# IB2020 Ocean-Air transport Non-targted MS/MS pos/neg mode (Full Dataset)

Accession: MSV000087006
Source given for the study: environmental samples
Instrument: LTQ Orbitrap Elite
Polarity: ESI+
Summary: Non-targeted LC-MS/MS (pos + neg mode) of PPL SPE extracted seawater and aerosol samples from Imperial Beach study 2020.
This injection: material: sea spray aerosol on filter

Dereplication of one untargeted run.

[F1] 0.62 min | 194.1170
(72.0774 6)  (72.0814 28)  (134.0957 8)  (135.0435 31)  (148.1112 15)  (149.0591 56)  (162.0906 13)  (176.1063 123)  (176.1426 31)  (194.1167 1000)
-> Likely formula C11H15NO2 ([M+H]+, ion C11H16NO2+).
Peak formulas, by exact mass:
m/z 194.1167 C11H16NO2+ precursor
m/z 176.1063 C11H14NO+ (loss of H2O)
m/z 162.0906 C10H12NO+ (loss of CH4O)
m/z 149.0591 C9H9O2+ (loss of C2H7N)
m/z 148.1112 C10H14N+ (loss of CH2O2)
m/z 135.0435 C8H7O2+ (loss of C3H9N)
m/z 134.0957 C9H12N+ (loss of C2H4O2)
m/z 72.0814 C4H10N+

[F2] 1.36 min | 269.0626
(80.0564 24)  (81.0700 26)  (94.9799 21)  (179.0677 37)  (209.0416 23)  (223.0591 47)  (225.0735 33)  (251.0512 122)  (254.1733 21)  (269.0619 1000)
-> Composition C10H14NaO7+; not identified further.
Peak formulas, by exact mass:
m/z 269.0619 C10H14NaO7+ precursor
m/z 251.0512 C10H12NaO6+ (loss of H2O)
m/z 209.0416 C8H10NaO5+ (loss of C2H4O2)
m/z 179.0677 C8H12NaO3+ (loss of C2H2O4)
m/z 81.0700 C6H9+

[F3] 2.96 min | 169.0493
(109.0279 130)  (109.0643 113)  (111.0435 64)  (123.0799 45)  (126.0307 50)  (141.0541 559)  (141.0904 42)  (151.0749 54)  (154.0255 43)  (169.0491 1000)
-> Likely formula C8H8O4 ([M+H]+, ion C8H9O4+).
Ranked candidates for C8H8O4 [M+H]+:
2,6-Dimethoxyquinone, COC1=CC(=O)C=C(OC)C1=O (18%)
2,5-Dimethoxy-1,4-benzoquinone, COC1=CC(=O)C(OC)=CC1=O (14%)
4,5-dimethoxycyclohexa-3,5-diene-1,2-dione, COC1=CC(=O)C(=O)C=C1OC (5%)
3,5-dimethoxycyclohexa-3,5-diene-1,2-dione, COC1=CC(=O)C(=O)C(OC)=C1 (4%)
something else (59%)
Peak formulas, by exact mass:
m/z 169.0491 C8H9O4+ precursor
m/z 141.0541 C7H9O3+ (loss of CO)
m/z 111.0435 C6H7O2+ (loss of C2H2O2)
m/z 109.0279 C6H5O2+ (loss of C2H4O2)

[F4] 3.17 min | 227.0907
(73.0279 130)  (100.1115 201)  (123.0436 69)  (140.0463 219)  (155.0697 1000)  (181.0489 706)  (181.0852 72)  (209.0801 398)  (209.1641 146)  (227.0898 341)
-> Likely formula C11H14O5 ([M+H]+, ion C11H15O5+).
Ranked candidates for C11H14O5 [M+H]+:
COc1cc(C(=O)CCO)cc(OC)c1O (40%)
something else (60%)
Peak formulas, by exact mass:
m/z 227.0898 C11H15O5+ precursor
m/z 209.0801 C11H13O4+ (loss of H2O)
m/z 181.0852 C10H13O3+ (loss of CH2O2)
m/z 181.0489 C9H9O4+ (loss of C2H6O)
m/z 155.0697 C8H11O3+ (loss of C3H4O2)
m/z 140.0463 C7H8O3+•
m/z 123.0436 C7H7O2+
m/z 73.0279 C3H5O2+

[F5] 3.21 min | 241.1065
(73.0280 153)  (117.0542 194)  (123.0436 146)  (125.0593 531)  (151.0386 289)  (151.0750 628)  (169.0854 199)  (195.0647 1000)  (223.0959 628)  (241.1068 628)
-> Likely formula C12H16O5 ([M+H]+, ion C12H17O5+).
Peak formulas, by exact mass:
m/z 241.1068 C12H17O5+ precursor
m/z 223.0959 C12H15O4+ (loss of H2O)
m/z 195.0647 C10H11O4+ (loss of C2H6O)
m/z 169.0854 C9H13O3+ (loss of C3H4O2)
m/z 151.0750 C9H11O2+ (loss of C3H6O3)
m/z 151.0386 C8H7O3+ (loss of C4H10O2)
m/z 125.0593 C7H9O2+
m/z 123.0436 C7H7O2+
m/z 117.0542 C5H9O3+
m/z 73.0280 C3H5O2+

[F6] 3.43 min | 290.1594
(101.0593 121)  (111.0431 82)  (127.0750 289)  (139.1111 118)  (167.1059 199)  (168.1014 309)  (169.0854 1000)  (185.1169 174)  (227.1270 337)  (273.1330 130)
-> Composition C13H24NO6+; not identified further.
Peak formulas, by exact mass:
m/z 273.1330 C13H21O6+ (loss of NH3)
m/z 227.1270 C12H19O4+ (loss of CH5NO2)
m/z 185.1169 C10H17O3+
m/z 169.0854 C9H13O3+
m/z 168.1014 C9H14NO2+
m/z 167.1059 C10H15O2+
m/z 139.1111 C9H15O+
m/z 127.0750 C7H11O2+
m/z 111.0431 C6H7O2+
m/z 101.0593 C5H9O2+

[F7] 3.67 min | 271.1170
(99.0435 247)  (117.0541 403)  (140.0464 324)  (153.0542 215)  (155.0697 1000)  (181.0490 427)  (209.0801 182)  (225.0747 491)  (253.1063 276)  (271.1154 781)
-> Ion formula probably C13H19O6+.
Peak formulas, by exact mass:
m/z 271.1154 C13H19O6+ precursor
m/z 253.1063 C13H17O5+ (loss of H2O)
m/z 225.0747 C11H13O5+ (loss of C2H6O)
m/z 209.0801 C11H13O4+ (loss of C2H6O2)
m/z 181.0490 C9H9O4+ (loss of C4H10O2)
m/z 155.0697 C8H11O3+
m/z 153.0542 C8H9O3+
m/z 140.0464 C7H8O3+•
m/z 117.0541 C5H9O3+
m/z 99.0435 C5H7O2+

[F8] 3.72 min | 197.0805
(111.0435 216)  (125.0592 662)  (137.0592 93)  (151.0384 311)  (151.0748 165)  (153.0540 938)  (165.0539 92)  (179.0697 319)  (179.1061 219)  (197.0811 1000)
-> Likely formula C10H12O4 ([M+H]+, ion C10H13O4+).
Ranked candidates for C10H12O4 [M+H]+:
beta-Hydroxypropiovanillone, COc1cc(C(=O)CCO)ccc1O (9%)
2,4'-dihydroxy-3'-methoxypropiophenone, COc1cc(C(=O)C(C)O)ccc1O (4%)
something else (87%)
Peak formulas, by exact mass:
m/z 197.0811 C10H13O4+ precursor
m/z 179.0697 C10H11O3+ (loss of H2O)
m/z 165.0539 C9H9O3+ (loss of CH4O)
m/z 153.0540 C8H9O3+ (loss of C2H4O)
m/z 151.0748 C9H11O2+ (loss of CH2O2)
m/z 151.0384 C8H7O3+ (loss of C2H6O)
m/z 137.0592 C8H9O2+ (loss of C2H4O2)
m/z 125.0592 C7H9O2+ (loss of C3H4O2)
m/z 111.0435 C6H7O2+ (loss of C4H6O2)

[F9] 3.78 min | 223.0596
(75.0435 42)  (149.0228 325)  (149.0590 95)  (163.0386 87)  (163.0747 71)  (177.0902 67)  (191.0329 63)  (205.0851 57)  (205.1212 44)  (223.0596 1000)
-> Composition C11H11O5+; not identified further.
Peak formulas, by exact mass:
m/z 223.0596 C11H11O5+ precursor
m/z 191.0329 C10H7O4+ (loss of CH4O)
m/z 163.0386 C9H7O3+ (loss of C2H4O2)
m/z 149.0590 C9H9O2+ (loss of C2H2O3)
m/z 149.0228 C8H5O3+ (loss of C3H6O2)
m/z 75.0435 C3H7O2+

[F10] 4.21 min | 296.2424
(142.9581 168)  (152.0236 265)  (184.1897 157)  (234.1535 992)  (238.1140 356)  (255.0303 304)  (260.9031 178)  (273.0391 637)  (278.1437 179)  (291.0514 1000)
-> No annotation.

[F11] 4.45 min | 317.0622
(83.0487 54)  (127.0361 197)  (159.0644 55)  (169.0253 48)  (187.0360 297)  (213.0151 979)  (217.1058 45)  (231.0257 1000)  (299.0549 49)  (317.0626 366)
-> Likely formula C14H14O7 ([M+Na]+, ion C14H14NaO7+).
Peak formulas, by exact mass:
m/z 317.0626 C14H14NaO7+ precursor
m/z 231.0257 C10H8NaO5+ (loss of C4H6O2)
m/z 213.0151 C10H6NaO4+
m/z 187.0360 C9H8NaO3+
m/z 169.0253 C9H6NaO2+
m/z 159.0644 C7H11O4+
m/z 127.0361 C4H8NaO3+
m/z 83.0487 C5H7O+

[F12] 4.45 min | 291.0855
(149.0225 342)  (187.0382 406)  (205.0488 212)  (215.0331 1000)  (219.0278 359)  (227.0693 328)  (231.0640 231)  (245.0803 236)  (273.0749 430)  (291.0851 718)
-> Likely formula C15H14O6 ([M+H]+, ion C15H15O6+).
Peak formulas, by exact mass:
m/z 291.0851 C15H15O6+ precursor
m/z 273.0749 C15H13O5+ (loss of H2O)
m/z 245.0803 C14H13O4+ (loss of CH2O2)
m/z 231.0640 C13H11O4+ (loss of C2H4O2)
m/z 227.0693 C14H11O3+ (loss of CH2O2 + H2O)
m/z 219.0278 C11H7O5+ (loss of C4H8O)
m/z 215.0331 C12H7O4+ (loss of C3H8O2)
m/z 205.0488 C11H9O4+ (loss of C4H6O2)
m/z 187.0382 C11H7O3+
m/z 149.0225 C8H5O3+

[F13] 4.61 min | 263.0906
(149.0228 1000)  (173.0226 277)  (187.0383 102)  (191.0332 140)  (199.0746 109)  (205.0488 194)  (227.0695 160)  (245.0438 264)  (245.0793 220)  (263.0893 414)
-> Composition C14H15O5+; not identified further.
Peak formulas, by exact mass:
m/z 263.0893 C14H15O5+ precursor
m/z 245.0793 C14H13O4+ (loss of H2O)
m/z 227.0695 C14H11O3+ (loss of 2 H2O)
m/z 205.0488 C11H9O4+ (loss of C3H6O)
m/z 199.0746 C13H11O2+ (loss of CH2O2 + H2O)
m/z 191.0332 C10H7O4+ (loss of C4H8O)
m/z 187.0383 C11H7O3+ (loss of C3H8O2)
m/z 149.0228 C8H5O3+

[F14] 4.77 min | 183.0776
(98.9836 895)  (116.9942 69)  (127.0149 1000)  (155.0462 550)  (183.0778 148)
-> Best structure, with high confidence: Triethyl phosphate, CCOP(=O)(OCC)OCC (C6H15O4P, [M+H]+).
Ranked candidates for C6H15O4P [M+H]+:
Triethyl phosphate, CCOP(=O)(OCC)OCC (98%)
something else (2%)
Peak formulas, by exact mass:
m/z 183.0778 C6H16O4P+ precursor
m/z 155.0462 C4H12O4P+ (loss of C2H4)
m/z 127.0149 C2H8O4P+ (loss of C4H8)
m/z 98.9836 H4O4P+ (loss of C6H12)

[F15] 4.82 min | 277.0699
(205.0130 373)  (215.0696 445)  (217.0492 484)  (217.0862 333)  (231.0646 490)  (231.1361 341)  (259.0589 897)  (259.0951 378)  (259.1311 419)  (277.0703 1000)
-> Composition C14H13O6+; not identified further.
Peak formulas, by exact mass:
m/z 277.0703 C14H13O6+ precursor
m/z 259.0589 C14H11O5+ (loss of H2O)
m/z 231.0646 C13H11O4+ (loss of CH2O2)
m/z 217.0492 C12H9O4+ (loss of C2H4O2)
m/z 215.0696 C13H11O3+ (loss of CH2O3)

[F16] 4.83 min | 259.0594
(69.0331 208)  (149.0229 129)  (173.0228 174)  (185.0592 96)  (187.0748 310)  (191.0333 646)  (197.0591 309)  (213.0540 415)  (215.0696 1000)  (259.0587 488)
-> Composition C14H11O5+; not identified further.
Peak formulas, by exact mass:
m/z 259.0587 C14H11O5+ precursor
m/z 215.0696 C13H11O3+ (loss of CO2)
m/z 213.0540 C13H9O3+ (loss of CH2O2)
m/z 197.0591 C13H9O2+ (loss of CH2O3)
m/z 191.0333 C10H7O4+ (loss of C4H4O)
m/z 187.0748 C12H11O2+ (loss of C2O3)
m/z 185.0592 C12H9O2+ (loss of C2H2O3)
m/z 149.0229 C8H5O3+
m/z 69.0331 C4H5O+

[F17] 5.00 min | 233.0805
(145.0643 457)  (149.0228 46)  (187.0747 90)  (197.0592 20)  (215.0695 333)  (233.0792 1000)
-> Likely formula C13H12O4 ([M+H]+, ion C13H13O4+).
Peak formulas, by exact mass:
m/z 233.0792 C13H13O4+ precursor
m/z 215.0695 C13H11O3+ (loss of H2O)
m/z 197.0592 C13H9O2+ (loss of 2 H2O)
m/z 187.0747 C12H11O2+ (loss of CH2O2)
m/z 149.0228 C8H5O3+ (loss of C5H8O)
m/z 145.0643 C10H9O+ (loss of C3H4O3)

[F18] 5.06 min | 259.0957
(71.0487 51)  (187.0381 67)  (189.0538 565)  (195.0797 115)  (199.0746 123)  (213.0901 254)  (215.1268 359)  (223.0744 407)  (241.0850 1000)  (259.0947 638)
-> Likely formula C15H14O4 ([M+H]+, ion C15H15O4+).
Peak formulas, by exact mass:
m/z 259.0947 C15H15O4+ precursor
m/z 241.0850 C15H13O3+ (loss of H2O)
m/z 223.0744 C15H11O2+ (loss of 2 H2O)
m/z 213.0901 C14H13O2+ (loss of CH2O2)
m/z 199.0746 C13H11O2+ (loss of C2H4O2)
m/z 195.0797 C14H11O+ (loss of CH2O2 + H2O)
m/z 189.0538 C11H9O3+ (loss of C4H6O)
m/z 187.0381 C11H7O3+ (loss of C4H8O)
m/z 71.0487 C4H7O+

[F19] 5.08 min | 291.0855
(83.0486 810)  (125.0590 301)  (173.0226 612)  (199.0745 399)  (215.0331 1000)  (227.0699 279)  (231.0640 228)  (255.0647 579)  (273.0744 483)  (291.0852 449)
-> Likely formula C15H14O6 ([M+H]+, ion C15H15O6+).
Peak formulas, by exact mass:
m/z 291.0852 C15H15O6+ precursor
m/z 273.0744 C15H13O5+ (loss of H2O)
m/z 255.0647 C15H11O4+ (loss of 2 H2O)
m/z 231.0640 C13H11O4+ (loss of C2H4O2)
m/z 227.0699 C14H11O3+ (loss of CH2O2 + H2O)
m/z 215.0331 C12H7O4+ (loss of C3H8O2)
m/z 199.0745 C13H11O2+ (loss of C2H4O4)
m/z 125.0590 C7H9O2+
m/z 83.0486 C5H7O+

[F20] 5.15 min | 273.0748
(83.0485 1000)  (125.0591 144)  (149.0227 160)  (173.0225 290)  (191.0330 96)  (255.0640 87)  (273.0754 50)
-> Composition C15H13O5+; not identified further.
Peak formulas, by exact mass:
m/z 273.0754 C15H13O5+ precursor
m/z 255.0640 C15H11O4+ (loss of H2O)
m/z 191.0330 C10H7O4+ (loss of C5H6O)
m/z 149.0227 C8H5O3+
m/z 125.0591 C7H9O2+
m/z 83.0485 C5H7O+

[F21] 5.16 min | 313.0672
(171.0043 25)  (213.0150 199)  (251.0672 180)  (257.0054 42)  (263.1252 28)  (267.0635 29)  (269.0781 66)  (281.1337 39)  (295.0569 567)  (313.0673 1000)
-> Likely formula C15H14O6 ([M+Na]+, ion C15H14NaO6+).
Peak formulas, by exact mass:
m/z 313.0673 C15H14NaO6+ precursor
m/z 295.0569 C15H12NaO5+ (loss of H2O)
m/z 269.0781 C14H14NaO4+ (loss of CO2)
m/z 257.0054 C11H6NaO6+ (loss of C4H8)
m/z 251.0672 C14H12NaO3+ (loss of CH2O3)
m/z 213.0150 C10H6NaO4+

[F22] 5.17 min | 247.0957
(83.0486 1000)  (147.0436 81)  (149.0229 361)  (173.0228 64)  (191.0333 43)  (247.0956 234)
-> Likely formula C14H14O4 ([M+H]+, ion C14H15O4+).
Peak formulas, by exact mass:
m/z 247.0956 C14H15O4+ precursor
m/z 191.0333 C10H7O4+ (loss of C4H8)
m/z 149.0229 C8H5O3+ (loss of C6H10O)
m/z 147.0436 C9H7O2+
m/z 83.0486 C5H7O+

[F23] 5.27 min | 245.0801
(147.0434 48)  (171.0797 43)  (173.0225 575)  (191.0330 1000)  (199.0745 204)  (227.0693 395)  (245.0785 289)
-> Composition C14H13O4+; not identified further.
Peak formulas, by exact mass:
m/z 245.0785 C14H13O4+ precursor
m/z 227.0693 C14H11O3+ (loss of H2O)
m/z 199.0745 C13H11O2+ (loss of CH2O2)
m/z 191.0330 C10H7O4+ (loss of C4H6)
m/z 171.0797 C12H11O+ (loss of C2H2O3)
m/z 147.0434 C9H7O2+ (loss of C5H6O2)

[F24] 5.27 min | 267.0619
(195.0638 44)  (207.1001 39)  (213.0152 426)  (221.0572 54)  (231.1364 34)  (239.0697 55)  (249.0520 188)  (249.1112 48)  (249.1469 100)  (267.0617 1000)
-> Composition C14H12NaO4+; not identified further. This ion alone may not settle the call.
Peak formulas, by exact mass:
m/z 267.0617 C14H12NaO4+ precursor
m/z 249.0520 C14H10NaO3+ (loss of H2O)
m/z 221.0572 C13H10NaO2+ (loss of CH2O2)
m/z 213.0152 C10H6NaO4+ (loss of C4H6)
m/z 195.0638 C10H11O4+ (loss of C4HNa)

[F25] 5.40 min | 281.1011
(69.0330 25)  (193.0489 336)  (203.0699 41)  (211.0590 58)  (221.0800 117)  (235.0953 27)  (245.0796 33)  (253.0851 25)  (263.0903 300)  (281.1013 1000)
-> Likely formula C14H16O6 ([M+H]+, ion C14H17O6+).
Peak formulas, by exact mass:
m/z 281.1013 C14H17O6+ precursor
m/z 263.0903 C14H15O5+ (loss of H2O)
m/z 245.0796 C14H13O4+ (loss of 2 H2O)
m/z 235.0953 C13H15O4+ (loss of CH2O2)
m/z 221.0800 C12H13O4+ (loss of C2H4O2)
m/z 211.0590 C10H11O5+ (loss of C4H6O)
m/z 203.0699 C12H11O3+ (loss of C2H6O3)
m/z 193.0489 C10H9O4+ (loss of C4H8O2)
m/z 69.0330 C4H5O+

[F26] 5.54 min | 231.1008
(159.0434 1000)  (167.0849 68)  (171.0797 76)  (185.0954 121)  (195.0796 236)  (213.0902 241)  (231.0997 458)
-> Composition C14H15O3+; not identified further.
Peak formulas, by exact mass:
m/z 231.0997 C14H15O3+ precursor
m/z 213.0902 C14H13O2+ (loss of H2O)
m/z 195.0796 C14H11O+ (loss of 2 H2O)
m/z 185.0954 C13H13O+ (loss of CH2O2)
m/z 171.0797 C12H11O+ (loss of C2H4O2)
m/z 167.0849 C13H11+ (loss of CH2O2 + H2O)
m/z 159.0434 C10H7O2+ (loss of C4H8O)

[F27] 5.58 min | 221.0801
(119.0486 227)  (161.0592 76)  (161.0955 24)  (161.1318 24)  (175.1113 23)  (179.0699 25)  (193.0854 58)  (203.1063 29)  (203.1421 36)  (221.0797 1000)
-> Composition C12H13O4+; not identified further.
Peak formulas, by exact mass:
m/z 221.0797 C12H13O4+ precursor
m/z 193.0854 C11H13O3+ (loss of CO)
m/z 179.0699 C10H11O3+ (loss of C2H2O)
m/z 161.0592 C10H9O2+ (loss of C2H4O2)
m/z 119.0486 C8H7O+

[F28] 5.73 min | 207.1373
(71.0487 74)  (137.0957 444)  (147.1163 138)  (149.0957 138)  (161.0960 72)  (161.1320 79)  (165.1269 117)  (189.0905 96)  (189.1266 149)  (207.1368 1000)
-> Composition C13H19O2+; not identified further.
Peak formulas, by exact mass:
m/z 207.1368 C13H19O2+ precursor
m/z 189.1266 C13H17O+ (loss of H2O)
m/z 165.1269 C11H17O+ (loss of C2H2O)
m/z 161.1320 C12H17+ (loss of CH2O2)
m/z 161.0960 C11H13O+ (loss of C2H6O)
m/z 149.0957 C10H13O+ (loss of C3H6O)
m/z 147.1163 C11H15+ (loss of C2H4O2)
m/z 137.0957 C9H13O+ (loss of C4H6O)
m/z 71.0487 C4H7O+

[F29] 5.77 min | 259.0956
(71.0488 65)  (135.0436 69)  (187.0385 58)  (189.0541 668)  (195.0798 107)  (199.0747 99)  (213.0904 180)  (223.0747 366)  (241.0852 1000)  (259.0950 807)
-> Likely formula C15H14O4 ([M+H]+, ion C15H15O4+).
Peak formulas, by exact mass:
m/z 259.0950 C15H15O4+ precursor
m/z 241.0852 C15H13O3+ (loss of H2O)
m/z 223.0747 C15H11O2+ (loss of 2 H2O)
m/z 213.0904 C14H13O2+ (loss of CH2O2)
m/z 199.0747 C13H11O2+ (loss of C2H4O2)
m/z 195.0798 C14H11O+ (loss of CH2O2 + H2O)
m/z 189.0541 C11H9O3+ (loss of C4H6O)
m/z 187.0385 C11H7O3+ (loss of C4H8O)
m/z 135.0436 C8H7O2+
m/z 71.0488 C4H7O+

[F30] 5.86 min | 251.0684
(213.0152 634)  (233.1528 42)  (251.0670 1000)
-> Unknown.

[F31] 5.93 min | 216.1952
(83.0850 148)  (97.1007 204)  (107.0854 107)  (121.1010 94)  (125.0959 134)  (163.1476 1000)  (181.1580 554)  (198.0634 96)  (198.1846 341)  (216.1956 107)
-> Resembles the [M+H]+ spectrum of 3-hydroxylauric acid (CCCCCCCCCC(O)CC(=O)O, m/z 217.1798); the precursor differs by +HN -O. Ion C12H26NO2+, neutral C12H25NO2. Reads as O replaced by NH (such as acid to amide). The formula is firmer than the structure.
Peak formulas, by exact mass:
m/z 216.1956 C12H26NO2+ precursor
m/z 198.1846 C12H24NO+ (loss of H2O)
m/z 181.1580 C12H21O+ (loss of H2O + NH3)
m/z 163.1476 C12H19+ (loss of 2 H2O + NH3)
m/z 121.1010 C9H13+ (loss of C3H13NO2)
m/z 107.0854 C8H11+
m/z 97.1007 C7H13+
m/z 83.0850 C6H11+

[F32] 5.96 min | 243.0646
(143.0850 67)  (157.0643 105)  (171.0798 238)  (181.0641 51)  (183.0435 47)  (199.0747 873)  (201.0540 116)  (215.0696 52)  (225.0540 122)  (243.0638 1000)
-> Composition C14H11O4+; not identified further.
Peak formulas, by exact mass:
m/z 243.0638 C14H11O4+ precursor
m/z 225.0540 C14H9O3+ (loss of H2O)
m/z 215.0696 C13H11O3+ (loss of CO)
m/z 201.0540 C12H9O3+ (loss of C2H2O)
m/z 199.0747 C13H11O2+ (loss of CO2)
m/z 183.0435 C12H7O2+ (loss of C2H4O2)
m/z 181.0641 C13H9O+ (loss of CH2O3)
m/z 171.0798 C12H11O+ (loss of C2O3)
m/z 157.0643 C11H9O+ (loss of C3H2O3)
m/z 143.0850 C11H11+ (loss of C3O4)

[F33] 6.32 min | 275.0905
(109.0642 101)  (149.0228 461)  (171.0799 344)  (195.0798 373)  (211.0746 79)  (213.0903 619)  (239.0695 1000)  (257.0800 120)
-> Likely formula C15H14O5 ([M+H]+, ion C15H15O5+).
Peak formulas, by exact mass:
m/z 257.0800 C15H13O4+ (loss of H2O)
m/z 239.0695 C15H11O3+ (loss of 2 H2O)
m/z 213.0903 C14H13O2+ (loss of CH2O3)
m/z 211.0746 C14H11O2+ (loss of CH2O2 + H2O)
m/z 195.0798 C14H11O+ (loss of CH4O4)
m/z 171.0799 C12H11O+
m/z 149.0228 C8H5O3+
m/z 109.0642 C7H9O+

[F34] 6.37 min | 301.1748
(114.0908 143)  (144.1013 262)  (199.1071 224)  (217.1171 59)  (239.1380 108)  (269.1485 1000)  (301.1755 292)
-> Composition C14H25N2O5+; not identified further.
Peak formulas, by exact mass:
m/z 301.1755 C14H25N2O5+ precursor
m/z 269.1485 C13H21N2O4+ (loss of CH4O)
m/z 239.1380 C12H19N2O3+ (loss of C2H6O2)
m/z 217.1171 C9H17N2O4+ (loss of C5H8O)
m/z 199.1071 C9H15N2O3+
m/z 144.1013 C7H14NO2+
m/z 114.0908 C6H12NO+

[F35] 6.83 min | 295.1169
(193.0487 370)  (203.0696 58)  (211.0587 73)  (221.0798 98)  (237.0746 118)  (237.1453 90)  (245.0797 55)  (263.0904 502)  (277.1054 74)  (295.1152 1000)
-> Likely formula C15H18O6 ([M+H]+, ion C15H19O6+).
Ranked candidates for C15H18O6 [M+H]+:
Erinaceolactone G, COC(=O)CC(C)Cc1c(OC)cc2c(c1O)COC2=O (18%)
COc1cc(O)c2c(c1)C1OC(C)(OC)CC1(O)CC2=O (3%)
something else (79%)
Peak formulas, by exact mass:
m/z 295.1152 C15H19O6+ precursor
m/z 277.1054 C15H17O5+ (loss of H2O)
m/z 263.0904 C14H15O5+ (loss of CH4O)
m/z 245.0797 C14H13O4+ (loss of CH6O2)
m/z 237.0746 C12H13O5+ (loss of C3H6O)
m/z 221.0798 C12H13O4+ (loss of C3H6O2)
m/z 211.0587 C10H11O5+ (loss of C5H8O)
m/z 203.0696 C12H11O3+ (loss of C3H8O3)
m/z 193.0487 C10H9O4+

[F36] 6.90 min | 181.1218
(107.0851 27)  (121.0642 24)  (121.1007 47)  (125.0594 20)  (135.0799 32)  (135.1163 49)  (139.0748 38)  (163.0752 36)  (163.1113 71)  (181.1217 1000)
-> Composition C11H17O2+; not identified further.
Peak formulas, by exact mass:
m/z 181.1217 C11H17O2+ precursor
m/z 163.1113 C11H15O+ (loss of H2O)
m/z 139.0748 C8H11O2+ (loss of C3H6)
m/z 135.1163 C10H15+ (loss of CH2O2)
m/z 135.0799 C9H11O+ (loss of C2H6O)
m/z 125.0594 C7H9O2+ (loss of C4H8)
m/z 121.1007 C9H13+ (loss of C2H4O2)
m/z 121.0642 C8H9O+ (loss of C3H8O)
m/z 107.0851 C8H11+ (loss of C3H6O2)

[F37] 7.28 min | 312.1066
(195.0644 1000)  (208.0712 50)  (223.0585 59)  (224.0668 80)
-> Composition C14H18NO7+; not identified further.
Peak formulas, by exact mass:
m/z 223.0585 C11H11O5+ (loss of C3H7NO2)
m/z 195.0644 C10H11O4+

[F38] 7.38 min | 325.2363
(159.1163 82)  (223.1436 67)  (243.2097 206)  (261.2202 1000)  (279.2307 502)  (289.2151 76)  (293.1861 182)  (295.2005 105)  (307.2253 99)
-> Likely formula C19H32O4 ([M+H]+, ion C19H33O4+).
Peak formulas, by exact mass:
m/z 307.2253 C19H31O3+ (loss of H2O)
m/z 289.2151 C19H29O2+ (loss of 2 H2O)
m/z 279.2307 C18H31O2+ (loss of CH2O2)
m/z 261.2202 C18H29O+ (loss of CH2O2 + H2O)
m/z 243.2097 C18H27+ (loss of CH6O4)
m/z 159.1163 C12H15+
